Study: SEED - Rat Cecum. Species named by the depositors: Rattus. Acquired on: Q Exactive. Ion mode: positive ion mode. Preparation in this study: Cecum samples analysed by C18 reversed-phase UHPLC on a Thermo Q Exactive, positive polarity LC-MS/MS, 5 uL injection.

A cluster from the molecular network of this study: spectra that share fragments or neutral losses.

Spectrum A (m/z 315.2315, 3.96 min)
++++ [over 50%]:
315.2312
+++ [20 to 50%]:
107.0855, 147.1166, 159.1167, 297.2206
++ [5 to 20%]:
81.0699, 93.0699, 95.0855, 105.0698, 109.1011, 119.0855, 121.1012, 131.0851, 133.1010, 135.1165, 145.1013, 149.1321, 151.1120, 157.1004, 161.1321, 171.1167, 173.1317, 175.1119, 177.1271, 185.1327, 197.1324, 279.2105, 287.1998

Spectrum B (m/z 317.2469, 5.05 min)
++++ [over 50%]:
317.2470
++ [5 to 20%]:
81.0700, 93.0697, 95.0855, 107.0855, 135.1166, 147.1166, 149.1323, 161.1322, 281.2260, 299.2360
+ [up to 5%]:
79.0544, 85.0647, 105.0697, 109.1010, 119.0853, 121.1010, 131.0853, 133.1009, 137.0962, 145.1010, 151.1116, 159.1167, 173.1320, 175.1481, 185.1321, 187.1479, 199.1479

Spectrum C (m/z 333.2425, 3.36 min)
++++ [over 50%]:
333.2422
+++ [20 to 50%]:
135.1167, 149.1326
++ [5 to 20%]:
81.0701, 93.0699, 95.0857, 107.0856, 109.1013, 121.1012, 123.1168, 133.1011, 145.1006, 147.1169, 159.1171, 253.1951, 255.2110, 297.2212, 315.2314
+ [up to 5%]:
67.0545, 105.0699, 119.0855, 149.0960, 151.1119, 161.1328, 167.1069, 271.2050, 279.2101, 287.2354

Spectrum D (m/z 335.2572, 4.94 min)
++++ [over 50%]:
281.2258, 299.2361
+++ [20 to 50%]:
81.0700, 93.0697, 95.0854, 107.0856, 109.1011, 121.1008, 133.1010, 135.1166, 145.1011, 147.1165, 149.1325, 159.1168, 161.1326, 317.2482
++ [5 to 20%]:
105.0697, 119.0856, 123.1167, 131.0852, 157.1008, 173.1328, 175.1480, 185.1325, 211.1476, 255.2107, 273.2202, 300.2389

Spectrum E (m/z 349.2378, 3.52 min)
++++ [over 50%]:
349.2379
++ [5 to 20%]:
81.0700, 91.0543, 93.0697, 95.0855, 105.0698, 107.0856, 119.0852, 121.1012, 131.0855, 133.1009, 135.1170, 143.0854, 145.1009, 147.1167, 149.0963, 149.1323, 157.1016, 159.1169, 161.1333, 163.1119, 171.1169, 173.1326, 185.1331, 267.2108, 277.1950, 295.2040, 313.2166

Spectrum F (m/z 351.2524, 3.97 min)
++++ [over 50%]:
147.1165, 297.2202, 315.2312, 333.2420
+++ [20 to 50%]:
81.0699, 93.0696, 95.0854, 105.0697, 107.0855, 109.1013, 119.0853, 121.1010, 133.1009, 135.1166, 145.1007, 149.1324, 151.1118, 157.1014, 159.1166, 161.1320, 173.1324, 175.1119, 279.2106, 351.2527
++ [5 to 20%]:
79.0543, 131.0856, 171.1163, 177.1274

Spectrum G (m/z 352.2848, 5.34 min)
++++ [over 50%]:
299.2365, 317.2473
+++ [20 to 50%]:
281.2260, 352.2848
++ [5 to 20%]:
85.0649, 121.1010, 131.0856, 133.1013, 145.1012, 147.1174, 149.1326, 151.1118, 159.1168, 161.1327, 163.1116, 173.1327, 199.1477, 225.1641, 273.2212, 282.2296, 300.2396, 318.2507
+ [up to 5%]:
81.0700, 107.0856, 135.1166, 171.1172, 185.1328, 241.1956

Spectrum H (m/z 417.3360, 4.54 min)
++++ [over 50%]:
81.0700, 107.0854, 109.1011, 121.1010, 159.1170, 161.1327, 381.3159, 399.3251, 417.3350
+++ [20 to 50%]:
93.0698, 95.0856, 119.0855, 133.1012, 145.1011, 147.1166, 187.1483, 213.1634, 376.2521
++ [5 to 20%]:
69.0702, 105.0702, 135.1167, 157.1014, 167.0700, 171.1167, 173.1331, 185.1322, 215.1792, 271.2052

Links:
D to F: +15.9952, +O
C to D: +2.0147, +H2
B to D: +18.0103, +H2O
D to G: +17.0276, +H3N
D to H: +82.0788, +C6H10
A to F: +36.0209, +H4O2
E to F: +2.0146, +H2

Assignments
D: Tentative: 11-Keto-pregnanediol (C21H34O3, [M+H]+), CC(O)C1CCC2C3CCC4CC(O)CCC4(C)C3C(=O)CC12C, or a close isomer.
F: C21H35O4+; most likely C21H34O4 as [M+H]+. No structure assigned.
C: The ion is C21H33O3+.
B: The ion is C21H33O2+.
G: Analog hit: ChenoDeoxyCholic acid | CC(CCC(=O)O)C1CCC2C3C(O)CC4CC(O)CCC4(C)C3CCC12C | [M+NH4]+ | delta -58.0419 | -C3H6O. 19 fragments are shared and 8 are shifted. So [M+NH4]+ of C21H34O3. The link is tentative.
H: The ion is C27H45O3+. Class: Steroids and steroid derivatives.
A: Level 3: related to the [M+H-H2O]+ ion of 9-acetyl-17-hydroxy-10,14-dimethyl-20-oxahexacyclo[11.9.0.0<2,10>.0<4,9>.0<14, 19>.0<19,21>]docosane, CC(=O)C12CCCCC1CC1C3CC4OC45CC(O)CCC5(C)C3CCC12C, with -C4H6 (-54.0470 Da). (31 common, 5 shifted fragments) Ion formula C21H31O2+. The link is tentative.
E: The ion is C21H33O4+. Class: Steroids and steroid derivatives.
